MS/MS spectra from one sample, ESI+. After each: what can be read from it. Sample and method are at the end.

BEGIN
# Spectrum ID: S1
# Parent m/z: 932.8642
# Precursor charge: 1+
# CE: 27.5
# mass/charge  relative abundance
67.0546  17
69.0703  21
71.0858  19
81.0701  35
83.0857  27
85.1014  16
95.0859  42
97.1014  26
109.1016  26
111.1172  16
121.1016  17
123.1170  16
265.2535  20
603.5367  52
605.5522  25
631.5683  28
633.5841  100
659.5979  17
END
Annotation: Level 3: TG 56:2 | C59H110O6 | [M+NH4]+. Eluted at 21.7 min.

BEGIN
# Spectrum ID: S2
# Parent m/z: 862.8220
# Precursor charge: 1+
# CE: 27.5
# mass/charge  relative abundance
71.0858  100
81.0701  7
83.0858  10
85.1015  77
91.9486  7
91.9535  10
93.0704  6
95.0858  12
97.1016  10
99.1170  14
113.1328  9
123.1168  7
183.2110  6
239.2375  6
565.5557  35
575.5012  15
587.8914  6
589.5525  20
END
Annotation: Tentative composition C55H108NO5+. Eluted at 21.7 min.

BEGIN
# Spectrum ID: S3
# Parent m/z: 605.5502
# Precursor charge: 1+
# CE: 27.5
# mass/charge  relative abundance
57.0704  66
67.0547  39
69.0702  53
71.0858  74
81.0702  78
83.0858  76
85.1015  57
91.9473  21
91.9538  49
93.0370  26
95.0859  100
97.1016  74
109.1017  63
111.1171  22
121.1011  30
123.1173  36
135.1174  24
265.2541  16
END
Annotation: Ion formula C39H73O4+; adduct and structure open. Class: Glycerolipids. Confidence 0.99. Eluted at 21.7 min.

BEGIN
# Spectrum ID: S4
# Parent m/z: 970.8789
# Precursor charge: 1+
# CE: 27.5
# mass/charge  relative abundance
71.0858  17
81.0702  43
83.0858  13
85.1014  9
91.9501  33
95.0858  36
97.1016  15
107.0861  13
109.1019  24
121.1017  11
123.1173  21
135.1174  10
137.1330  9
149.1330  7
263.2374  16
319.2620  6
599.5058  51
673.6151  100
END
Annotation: [M+NH4]+ of TG 59:4, C62H112O6 (rule-based lipid annotation). Eluted at 21.7 min.

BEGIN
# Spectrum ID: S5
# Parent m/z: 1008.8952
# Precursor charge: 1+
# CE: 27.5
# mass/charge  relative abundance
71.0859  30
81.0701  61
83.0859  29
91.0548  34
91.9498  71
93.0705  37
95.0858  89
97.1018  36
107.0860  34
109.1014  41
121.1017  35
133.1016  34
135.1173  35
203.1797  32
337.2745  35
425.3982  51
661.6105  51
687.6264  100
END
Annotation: Ion C65H118NO6+, likely [M+NH4]+ of C65H114O6; structure open. Class: Glycerolipids. Confidence 0.95. Eluted at 21.7 min.

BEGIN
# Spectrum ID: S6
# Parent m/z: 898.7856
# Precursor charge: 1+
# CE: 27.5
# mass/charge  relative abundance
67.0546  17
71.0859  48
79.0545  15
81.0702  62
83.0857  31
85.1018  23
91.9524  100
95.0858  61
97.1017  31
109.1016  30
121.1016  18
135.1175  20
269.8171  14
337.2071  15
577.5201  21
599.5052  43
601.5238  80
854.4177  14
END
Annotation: Level 3: TG 54:5 | C57H100O6 | [M+NH4]+. Eluted at 21.8 min.

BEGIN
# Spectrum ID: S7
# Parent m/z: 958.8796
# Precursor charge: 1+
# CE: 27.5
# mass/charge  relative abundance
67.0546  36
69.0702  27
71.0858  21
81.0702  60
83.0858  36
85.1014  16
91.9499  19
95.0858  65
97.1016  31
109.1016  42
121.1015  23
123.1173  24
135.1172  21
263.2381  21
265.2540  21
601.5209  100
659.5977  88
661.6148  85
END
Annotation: Level 3: TG 58:3 | C61H112O6 | [M+NH4]+. Eluted at 21.8 min.

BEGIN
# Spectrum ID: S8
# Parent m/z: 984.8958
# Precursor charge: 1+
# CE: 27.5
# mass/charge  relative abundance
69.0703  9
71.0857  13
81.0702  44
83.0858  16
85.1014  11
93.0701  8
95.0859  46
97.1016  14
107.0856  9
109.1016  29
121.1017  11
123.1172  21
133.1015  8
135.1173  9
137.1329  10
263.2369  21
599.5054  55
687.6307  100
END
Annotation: Lipid: TG 60:4 (C63H114O6, [M+NH4]+). Eluted at 21.8 min.

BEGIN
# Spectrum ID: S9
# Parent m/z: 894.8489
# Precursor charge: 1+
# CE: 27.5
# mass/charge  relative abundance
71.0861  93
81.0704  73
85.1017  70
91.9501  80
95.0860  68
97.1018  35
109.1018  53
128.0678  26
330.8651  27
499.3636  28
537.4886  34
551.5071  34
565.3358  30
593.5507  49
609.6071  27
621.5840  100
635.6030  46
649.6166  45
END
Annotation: Ion formula C56H112NO6+; adduct and structure open. Confidence 1.00. Eluted at 21.8 min.

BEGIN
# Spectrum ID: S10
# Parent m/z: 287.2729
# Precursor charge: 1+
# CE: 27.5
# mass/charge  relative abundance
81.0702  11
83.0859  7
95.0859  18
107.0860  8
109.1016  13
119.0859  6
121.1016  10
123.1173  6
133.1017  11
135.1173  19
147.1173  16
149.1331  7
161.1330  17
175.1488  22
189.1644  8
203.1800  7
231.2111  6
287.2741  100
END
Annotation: Ion formula C21H35+; adduct and structure open. Confidence 0.99. Eluted at 21.9 min.

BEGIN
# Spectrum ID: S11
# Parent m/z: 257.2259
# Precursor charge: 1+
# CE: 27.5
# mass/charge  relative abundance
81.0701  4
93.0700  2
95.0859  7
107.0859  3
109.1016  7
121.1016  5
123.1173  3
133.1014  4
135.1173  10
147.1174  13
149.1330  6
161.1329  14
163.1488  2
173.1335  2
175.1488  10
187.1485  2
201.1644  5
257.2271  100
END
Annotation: Ion formula C19H29+; adduct and structure open. Class: Steroids and steroid derivatives. Confidence 1.00. Eluted at 21.9 min.
Structure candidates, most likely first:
Androstane-3,17-diol, CC12CCC3C(CCC4CC(O)CCC43C)C1CCC2O as [M+H-2H2O]+ 0.17
CC12CCCC1C1CC=C3CC(O)CCC3(C)C1CC2 as [M+H-H2O]+ 0.09
CC12CCCC=C1CCC1C2CCC2(C)C(O)CCC12 as [M+H-H2O]+ 0.09
other 0.65

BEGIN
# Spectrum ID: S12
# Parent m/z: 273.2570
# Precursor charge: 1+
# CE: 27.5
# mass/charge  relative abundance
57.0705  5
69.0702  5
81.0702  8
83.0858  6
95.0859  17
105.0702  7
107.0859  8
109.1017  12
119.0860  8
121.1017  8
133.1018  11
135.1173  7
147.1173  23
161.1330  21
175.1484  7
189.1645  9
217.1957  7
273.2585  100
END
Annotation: Ion formula C20H33+; adduct and structure open. Confidence 1.00. Eluted at 21.9 min.

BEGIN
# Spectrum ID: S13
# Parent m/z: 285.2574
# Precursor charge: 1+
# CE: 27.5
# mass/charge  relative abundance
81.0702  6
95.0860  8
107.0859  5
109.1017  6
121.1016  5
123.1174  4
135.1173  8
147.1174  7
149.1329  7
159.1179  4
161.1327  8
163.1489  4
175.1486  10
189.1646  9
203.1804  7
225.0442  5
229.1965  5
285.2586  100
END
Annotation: Ion formula C21H33+; adduct and structure open. Class: Steroids and steroid derivatives. Confidence 1.00. Eluted at 22.0 min.
Structure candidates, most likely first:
pregnanediol, CC(O)C1CCC2C3CCC4CC(O)CCC4(C)C3CCC12C as [M+H-2H2O]+ 0.45
5alpha-pregnene-3beta-ol, C=CC1CCC2C3CCC4CC(O)CCC4(C)C3CCC12C as [M+H-H2O]+ 0.04
other 0.51

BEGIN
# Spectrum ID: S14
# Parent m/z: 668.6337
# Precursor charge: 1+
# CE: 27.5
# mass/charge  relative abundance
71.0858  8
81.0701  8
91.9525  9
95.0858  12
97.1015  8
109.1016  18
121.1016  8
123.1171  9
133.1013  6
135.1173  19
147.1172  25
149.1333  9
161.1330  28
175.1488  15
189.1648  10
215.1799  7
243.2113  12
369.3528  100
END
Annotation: Level 3: CE 18:1 | C45H78O2 | [M+NH4]+. Eluted at 22.0 min.

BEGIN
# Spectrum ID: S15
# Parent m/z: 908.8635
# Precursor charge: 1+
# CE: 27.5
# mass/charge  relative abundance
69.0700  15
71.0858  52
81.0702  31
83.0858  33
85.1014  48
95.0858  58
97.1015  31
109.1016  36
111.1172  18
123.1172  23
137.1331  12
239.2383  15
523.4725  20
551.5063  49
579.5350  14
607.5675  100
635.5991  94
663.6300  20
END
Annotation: Level 3: TG 54:0 | C57H110O6 | [M+NH4]+. Eluted at 22.0 min.

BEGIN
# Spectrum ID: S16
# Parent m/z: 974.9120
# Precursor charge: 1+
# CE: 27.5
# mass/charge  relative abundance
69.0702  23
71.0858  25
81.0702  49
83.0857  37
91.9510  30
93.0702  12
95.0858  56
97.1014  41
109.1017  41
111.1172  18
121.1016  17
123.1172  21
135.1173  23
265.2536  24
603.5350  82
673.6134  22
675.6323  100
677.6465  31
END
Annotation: Lipid: TG 59:2 (C62H116O6, [M+NH4]+). Eluted at 22.1 min.

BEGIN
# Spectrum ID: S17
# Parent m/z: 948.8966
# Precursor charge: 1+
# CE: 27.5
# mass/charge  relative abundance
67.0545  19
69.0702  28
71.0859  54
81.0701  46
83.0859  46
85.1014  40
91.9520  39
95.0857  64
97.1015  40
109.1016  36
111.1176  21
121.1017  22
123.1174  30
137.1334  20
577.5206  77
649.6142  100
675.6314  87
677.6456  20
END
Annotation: [M+NH4]+ of TG 57:1, C60H114O6 (rule-based lipid annotation). Eluted at 22.1 min.

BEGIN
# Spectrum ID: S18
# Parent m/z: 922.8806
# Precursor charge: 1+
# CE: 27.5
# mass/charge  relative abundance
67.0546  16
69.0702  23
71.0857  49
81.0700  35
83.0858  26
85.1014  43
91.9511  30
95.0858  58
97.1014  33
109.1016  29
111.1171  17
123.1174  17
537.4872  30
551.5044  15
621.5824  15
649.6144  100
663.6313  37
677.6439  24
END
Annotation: triacylglycerol; TG 55:0; C58H112O6; [M+NH4]+. Eluted at 22.1 min.

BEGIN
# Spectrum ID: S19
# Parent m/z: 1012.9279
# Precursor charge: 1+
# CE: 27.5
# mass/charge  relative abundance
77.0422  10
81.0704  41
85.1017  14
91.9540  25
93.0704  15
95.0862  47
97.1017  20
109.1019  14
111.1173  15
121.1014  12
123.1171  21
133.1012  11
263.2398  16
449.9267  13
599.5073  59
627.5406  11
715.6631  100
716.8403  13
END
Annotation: [M+NH4]+ of TG 62:4, C65H118O6 (rule-based lipid annotation). Eluted at 22.1 min.

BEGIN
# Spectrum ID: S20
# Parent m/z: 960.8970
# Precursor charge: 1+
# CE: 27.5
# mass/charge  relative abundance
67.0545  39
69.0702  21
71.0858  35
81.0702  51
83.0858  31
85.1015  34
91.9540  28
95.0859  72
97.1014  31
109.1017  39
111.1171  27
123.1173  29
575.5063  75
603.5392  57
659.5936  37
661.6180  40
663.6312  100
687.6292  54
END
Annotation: triacylglycerol; TG 58:2; C61H114O6; [M+NH4]+. Sum composition; the individual chains are not resolved. Eluted at 22.2 min.

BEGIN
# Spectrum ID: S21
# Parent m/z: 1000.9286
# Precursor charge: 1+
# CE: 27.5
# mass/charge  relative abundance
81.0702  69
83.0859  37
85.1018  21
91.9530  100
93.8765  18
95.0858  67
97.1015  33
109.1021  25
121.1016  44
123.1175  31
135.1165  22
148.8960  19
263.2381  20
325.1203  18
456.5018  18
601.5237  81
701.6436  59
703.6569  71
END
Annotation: [M+NH4]+ of TG 61:3, C64H118O6 (rule-based lipid annotation). Eluted at 22.2 min.

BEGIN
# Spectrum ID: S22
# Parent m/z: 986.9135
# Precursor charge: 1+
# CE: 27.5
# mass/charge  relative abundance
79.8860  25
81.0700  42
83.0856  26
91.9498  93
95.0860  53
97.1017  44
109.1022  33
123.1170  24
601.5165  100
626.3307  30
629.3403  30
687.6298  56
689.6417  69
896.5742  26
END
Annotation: triacylglycerol; TG 60:3; C63H116O6; [M+NH4]+. Eluted at 22.2 min.

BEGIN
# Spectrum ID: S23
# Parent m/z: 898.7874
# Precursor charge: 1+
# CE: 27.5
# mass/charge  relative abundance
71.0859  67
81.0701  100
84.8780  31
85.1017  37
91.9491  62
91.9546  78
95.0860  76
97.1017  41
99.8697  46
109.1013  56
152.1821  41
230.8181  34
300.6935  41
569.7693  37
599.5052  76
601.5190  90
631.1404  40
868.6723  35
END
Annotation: Tentative composition C57H104NO6+. Eluted at 22.2 min.

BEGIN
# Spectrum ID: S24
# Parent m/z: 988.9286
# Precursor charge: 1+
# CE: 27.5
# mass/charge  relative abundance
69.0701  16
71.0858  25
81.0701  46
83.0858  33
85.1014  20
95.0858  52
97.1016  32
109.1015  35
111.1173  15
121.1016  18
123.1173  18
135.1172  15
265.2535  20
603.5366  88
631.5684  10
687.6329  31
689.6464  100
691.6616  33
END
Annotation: triacylglycerol; TG 60:2; C63H118O6; [M+NH4]+. Eluted at 22.3 min.

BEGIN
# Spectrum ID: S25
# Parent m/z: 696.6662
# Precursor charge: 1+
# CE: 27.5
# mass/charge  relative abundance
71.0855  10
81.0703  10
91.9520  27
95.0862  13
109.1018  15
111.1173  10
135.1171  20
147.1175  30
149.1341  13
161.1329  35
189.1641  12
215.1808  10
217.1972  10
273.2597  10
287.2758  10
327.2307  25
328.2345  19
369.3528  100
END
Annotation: cholesteryl ester; CE 20:1; C47H82O2; [M+NH4]+. Eluted at 22.3 min.

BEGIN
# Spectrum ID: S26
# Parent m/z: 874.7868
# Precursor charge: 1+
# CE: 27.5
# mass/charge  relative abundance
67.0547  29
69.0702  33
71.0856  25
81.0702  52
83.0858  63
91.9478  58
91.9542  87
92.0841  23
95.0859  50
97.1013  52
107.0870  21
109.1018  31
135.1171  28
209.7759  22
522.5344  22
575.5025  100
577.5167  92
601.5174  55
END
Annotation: Lipid: TG 52:3 (C55H100O6, [M+NH4]+). Eluted at 22.3 min.

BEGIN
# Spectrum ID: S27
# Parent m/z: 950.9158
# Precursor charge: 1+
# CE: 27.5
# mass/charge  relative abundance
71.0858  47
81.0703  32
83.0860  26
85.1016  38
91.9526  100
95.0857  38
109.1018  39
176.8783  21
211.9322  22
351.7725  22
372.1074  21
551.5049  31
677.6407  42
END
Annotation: triacylglycerol; TG 57:0; C60H116O6; [M+NH4]+. Eluted at 22.5 min.

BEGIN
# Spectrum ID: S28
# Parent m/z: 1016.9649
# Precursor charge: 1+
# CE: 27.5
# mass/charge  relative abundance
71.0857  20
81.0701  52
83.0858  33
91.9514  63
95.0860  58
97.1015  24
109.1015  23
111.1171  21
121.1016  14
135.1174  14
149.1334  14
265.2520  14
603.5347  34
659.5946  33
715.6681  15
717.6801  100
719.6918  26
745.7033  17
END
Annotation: Tentative composition C65H126NO6+. Eluted at 22.5 min.

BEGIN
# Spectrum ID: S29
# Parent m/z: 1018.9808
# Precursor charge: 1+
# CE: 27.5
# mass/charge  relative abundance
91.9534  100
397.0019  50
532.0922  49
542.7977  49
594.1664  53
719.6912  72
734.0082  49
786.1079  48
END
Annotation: Unknown. Eluted at 22.9 min.

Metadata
Organism or sample type: Mus musculus
Acquired on: Thermo Q Exactive Orbitrap
Sample: medium: high-fat diet; material: blood plasma; treatment: vehicle; diet: HFD; chromatography: Reversed phase; Thermo Acclaim C30 (150 x 2.1mm,3um); sample source: Plasma
Project: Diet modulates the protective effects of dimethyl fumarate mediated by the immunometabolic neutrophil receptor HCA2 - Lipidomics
